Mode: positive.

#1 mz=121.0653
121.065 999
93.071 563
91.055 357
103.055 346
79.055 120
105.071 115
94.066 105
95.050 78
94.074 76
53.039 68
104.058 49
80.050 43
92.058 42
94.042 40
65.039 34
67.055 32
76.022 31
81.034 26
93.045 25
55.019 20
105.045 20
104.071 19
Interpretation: Composition C8H9O+; not identified further. Likely class: Benzene and substituted derivatives. May be an in-source fragment. (p = 1.00). Eluted at 6.3 min.

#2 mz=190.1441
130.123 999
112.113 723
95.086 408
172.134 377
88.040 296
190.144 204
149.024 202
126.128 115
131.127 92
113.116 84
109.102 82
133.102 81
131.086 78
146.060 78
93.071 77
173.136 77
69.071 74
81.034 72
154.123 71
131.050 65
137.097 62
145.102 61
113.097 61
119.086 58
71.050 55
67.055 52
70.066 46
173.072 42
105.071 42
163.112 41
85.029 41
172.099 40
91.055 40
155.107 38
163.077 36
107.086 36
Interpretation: C9H20NO3+; most likely C9H19NO3 as [M+H]+. No structure assigned. Likely class: Carboxylic acids and derivatives. (p = 0.96). Eluted at 6.6 min.
Possible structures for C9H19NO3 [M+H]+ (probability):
CCCCCC(O)C(N)CC(=O)O (in silico): 0.13
not listed: 0.87

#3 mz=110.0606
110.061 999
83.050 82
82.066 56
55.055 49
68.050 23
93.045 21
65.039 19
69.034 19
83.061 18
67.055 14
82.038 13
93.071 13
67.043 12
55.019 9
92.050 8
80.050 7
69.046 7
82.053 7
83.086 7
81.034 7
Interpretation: Composition C6H8NO+; not identified further. (p = 0.95). Eluted at 6.3 min.

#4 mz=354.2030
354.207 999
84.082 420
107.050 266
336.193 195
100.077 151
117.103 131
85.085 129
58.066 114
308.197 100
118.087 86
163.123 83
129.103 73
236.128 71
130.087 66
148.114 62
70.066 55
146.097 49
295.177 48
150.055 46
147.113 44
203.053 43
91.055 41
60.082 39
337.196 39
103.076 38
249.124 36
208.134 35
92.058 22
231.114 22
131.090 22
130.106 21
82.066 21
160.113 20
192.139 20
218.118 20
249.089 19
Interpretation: No annotation. Eluted at 6.5 min.

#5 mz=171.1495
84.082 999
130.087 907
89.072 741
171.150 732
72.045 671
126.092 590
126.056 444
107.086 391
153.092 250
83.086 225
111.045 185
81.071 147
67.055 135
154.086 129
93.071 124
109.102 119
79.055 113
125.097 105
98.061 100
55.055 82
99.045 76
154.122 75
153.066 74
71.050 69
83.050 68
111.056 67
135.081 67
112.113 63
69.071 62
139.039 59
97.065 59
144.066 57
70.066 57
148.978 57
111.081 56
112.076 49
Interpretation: C9H19N2O+; most likely C9H18N2O as [M+H]+. No structure assigned. (p = 0.94). Eluted at 6.4 min.

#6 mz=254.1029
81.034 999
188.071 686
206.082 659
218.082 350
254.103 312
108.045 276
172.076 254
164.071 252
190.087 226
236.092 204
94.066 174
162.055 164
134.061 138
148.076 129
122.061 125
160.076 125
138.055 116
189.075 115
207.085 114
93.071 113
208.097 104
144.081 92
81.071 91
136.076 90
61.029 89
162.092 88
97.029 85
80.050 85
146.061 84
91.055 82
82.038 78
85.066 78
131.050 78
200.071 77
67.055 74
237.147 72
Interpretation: Composition C12H16NO5+; not identified further. (p = 0.99). Eluted at 6.6 min.

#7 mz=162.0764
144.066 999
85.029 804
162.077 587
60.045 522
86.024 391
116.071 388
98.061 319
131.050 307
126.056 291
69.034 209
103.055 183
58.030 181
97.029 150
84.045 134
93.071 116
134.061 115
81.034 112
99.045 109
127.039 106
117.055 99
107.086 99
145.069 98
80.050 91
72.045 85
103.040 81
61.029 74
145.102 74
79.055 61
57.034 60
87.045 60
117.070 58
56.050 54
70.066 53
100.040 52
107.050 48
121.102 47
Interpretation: Composition C6H12NO4+; not identified further. (p = 1.00). Eluted at 6.4 min.
Possible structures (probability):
2-amino-3,4,5,6-tetrahydroxyhexanal, NC(C=O)C(O)C(O)C(O)CO as [M+H-H2O]+: 0.11
Glucosamine, NC1C(O)OC(CO)C(O)C1O as [M+H-H2O]+: 0.05
3-amino-2,3-dideoxy-scyllo-inosose, NC1CC(=O)C(O)C(O)C1O as [M+H]+: 0.03
not listed: 0.81

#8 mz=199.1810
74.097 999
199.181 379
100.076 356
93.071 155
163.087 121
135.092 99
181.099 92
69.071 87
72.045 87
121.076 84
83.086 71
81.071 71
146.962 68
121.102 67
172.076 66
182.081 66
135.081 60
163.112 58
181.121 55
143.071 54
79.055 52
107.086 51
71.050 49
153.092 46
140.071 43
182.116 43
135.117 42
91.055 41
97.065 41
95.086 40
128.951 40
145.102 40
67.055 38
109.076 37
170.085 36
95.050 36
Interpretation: C11H23N2O+; most likely C11H22N2O as [M+H]+. No structure assigned. Likely class: Organic carbonic acids and derivatives. (p = 0.92). Eluted at 6.7 min.
Possible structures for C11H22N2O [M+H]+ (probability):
3-cyclohexyl-1,1-diethylurea, CCN(CC)C(=O)NC1CCCCC1: 0.16
3-(cyclopentylmethyl)-1,1-diethylurea, CCN(CC)C(=O)NCC1CCCC1: 0.05
not listed: 0.79

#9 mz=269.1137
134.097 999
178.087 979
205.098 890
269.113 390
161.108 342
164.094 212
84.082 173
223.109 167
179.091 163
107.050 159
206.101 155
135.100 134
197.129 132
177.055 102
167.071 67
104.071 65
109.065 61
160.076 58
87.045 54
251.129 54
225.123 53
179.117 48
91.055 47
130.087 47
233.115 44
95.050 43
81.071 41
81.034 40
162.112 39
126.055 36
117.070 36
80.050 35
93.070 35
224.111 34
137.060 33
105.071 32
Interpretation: C12H17N2O5+; most likely C12H16N2O5 as [M+H]+. No structure assigned. Likely class: Carboxylic acids and derivatives. (p = 0.96). Eluted at 6.5 min.
Possible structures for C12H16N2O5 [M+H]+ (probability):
NC(CCCCn1c(C=O)ccc1C(=O)O)C(=O)O (in silico): 0.18
not listed: 0.82

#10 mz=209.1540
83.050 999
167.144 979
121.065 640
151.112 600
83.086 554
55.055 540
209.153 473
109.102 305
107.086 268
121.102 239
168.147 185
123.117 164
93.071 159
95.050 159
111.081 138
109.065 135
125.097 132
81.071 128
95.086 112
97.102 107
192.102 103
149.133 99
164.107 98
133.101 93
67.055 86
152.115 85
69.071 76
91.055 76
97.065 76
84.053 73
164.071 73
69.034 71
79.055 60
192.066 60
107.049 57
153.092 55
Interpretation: Composition C13H21O2+; not identified further. (p = 1.00). Eluted at 6.4 min.

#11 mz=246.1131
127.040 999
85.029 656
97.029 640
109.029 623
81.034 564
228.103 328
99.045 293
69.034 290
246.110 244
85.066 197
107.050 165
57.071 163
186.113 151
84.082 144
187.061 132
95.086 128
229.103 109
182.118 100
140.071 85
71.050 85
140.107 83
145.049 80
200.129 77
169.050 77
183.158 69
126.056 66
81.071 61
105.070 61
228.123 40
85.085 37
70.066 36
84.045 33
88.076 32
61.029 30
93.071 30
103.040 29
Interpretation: Composition C14H16NO3+; not identified further. (p = 0.99). Eluted at 6.7 min.

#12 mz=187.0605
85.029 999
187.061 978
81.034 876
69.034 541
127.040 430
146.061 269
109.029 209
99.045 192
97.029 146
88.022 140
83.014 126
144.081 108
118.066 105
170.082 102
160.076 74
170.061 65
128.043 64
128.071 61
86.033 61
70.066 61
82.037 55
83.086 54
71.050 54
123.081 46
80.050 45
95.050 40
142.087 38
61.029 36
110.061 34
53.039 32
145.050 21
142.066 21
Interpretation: Composition C8H11O5+; not identified further. (p = 1.00). Eluted at 6.8 min.
Possible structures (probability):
CC(=O)OC1C2OCC(O2)C(O)C1O as [M+H-H2O]+: 0.15
CC(=O)OC1C(O)C2COC(O2)C1O as [M+H-H2O]+: 0.12
CC(=O)OC1C2OCC(O2)C2OC21 as [M+H]+: 0.03
not listed: 0.70

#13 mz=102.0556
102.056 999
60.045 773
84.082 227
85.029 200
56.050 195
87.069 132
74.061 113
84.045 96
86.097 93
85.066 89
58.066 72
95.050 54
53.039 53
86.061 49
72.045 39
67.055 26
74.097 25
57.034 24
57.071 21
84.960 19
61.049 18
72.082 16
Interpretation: Composition C4H8NO2+; not identified further. (p = 0.99). Eluted at 6.7 min.

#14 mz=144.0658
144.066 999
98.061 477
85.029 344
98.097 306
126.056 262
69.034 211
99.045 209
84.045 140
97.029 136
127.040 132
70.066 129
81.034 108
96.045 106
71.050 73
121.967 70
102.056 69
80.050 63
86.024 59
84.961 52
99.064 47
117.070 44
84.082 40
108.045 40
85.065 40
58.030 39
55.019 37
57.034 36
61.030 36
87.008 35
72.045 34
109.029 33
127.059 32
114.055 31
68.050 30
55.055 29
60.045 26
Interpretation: Composition C6H10NO3+; not identified further. (p = 0.99). Eluted at 6.3 min.

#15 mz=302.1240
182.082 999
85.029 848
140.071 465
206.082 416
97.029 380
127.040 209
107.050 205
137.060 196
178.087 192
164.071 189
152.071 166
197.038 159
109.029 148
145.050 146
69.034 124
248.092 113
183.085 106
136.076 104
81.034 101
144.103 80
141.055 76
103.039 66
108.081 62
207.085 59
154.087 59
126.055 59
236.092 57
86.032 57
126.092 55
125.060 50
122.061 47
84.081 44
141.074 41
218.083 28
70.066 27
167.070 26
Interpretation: C13H20NO7+; most likely C13H19NO7 as [M+H]+. No structure assigned. (p = 0.94). Eluted at 6.5 min.
Possible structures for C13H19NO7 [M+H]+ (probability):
CCC1=C(C)C(=O)N(C2OC(CO)C(O)C(O)C2O)C1=O: 0.20
not listed: 0.80

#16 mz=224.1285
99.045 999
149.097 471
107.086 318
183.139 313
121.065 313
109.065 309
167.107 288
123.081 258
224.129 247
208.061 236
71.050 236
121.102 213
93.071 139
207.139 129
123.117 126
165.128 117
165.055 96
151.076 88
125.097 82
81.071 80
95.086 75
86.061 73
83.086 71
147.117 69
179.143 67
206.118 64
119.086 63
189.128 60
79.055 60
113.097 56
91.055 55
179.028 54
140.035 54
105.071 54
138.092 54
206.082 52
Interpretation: Composition C12H18NO3+; not identified further. (p = 0.98). Eluted at 6.4 min.

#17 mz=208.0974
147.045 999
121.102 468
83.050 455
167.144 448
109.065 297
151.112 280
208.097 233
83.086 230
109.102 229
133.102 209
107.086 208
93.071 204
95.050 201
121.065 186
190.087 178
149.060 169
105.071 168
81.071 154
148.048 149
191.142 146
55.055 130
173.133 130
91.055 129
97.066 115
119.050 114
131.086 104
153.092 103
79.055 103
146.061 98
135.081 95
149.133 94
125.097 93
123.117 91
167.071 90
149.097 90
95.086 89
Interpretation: C11H14NO3+; most likely C11H13NO3 as [M+H]+. No structure assigned. (p = 0.71). Eluted at 6.4 min.
Possible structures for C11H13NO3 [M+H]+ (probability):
NCCOC(=O)C=Cc1ccc(O)cc1: 0.26
not listed: 0.74

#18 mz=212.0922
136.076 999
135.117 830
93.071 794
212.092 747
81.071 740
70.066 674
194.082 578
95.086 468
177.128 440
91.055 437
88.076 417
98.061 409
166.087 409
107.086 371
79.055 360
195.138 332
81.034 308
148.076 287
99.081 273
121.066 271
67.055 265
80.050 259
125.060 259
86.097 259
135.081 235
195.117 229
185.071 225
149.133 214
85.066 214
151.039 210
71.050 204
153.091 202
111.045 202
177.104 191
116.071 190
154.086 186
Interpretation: Composition C10H14NO4+; not identified further. (p = 1.00). Eluted at 6.7 min.

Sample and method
Sample origin: Cyrtopodium glutiniferum
Mass spectrometer: Q Exactive Plus
Study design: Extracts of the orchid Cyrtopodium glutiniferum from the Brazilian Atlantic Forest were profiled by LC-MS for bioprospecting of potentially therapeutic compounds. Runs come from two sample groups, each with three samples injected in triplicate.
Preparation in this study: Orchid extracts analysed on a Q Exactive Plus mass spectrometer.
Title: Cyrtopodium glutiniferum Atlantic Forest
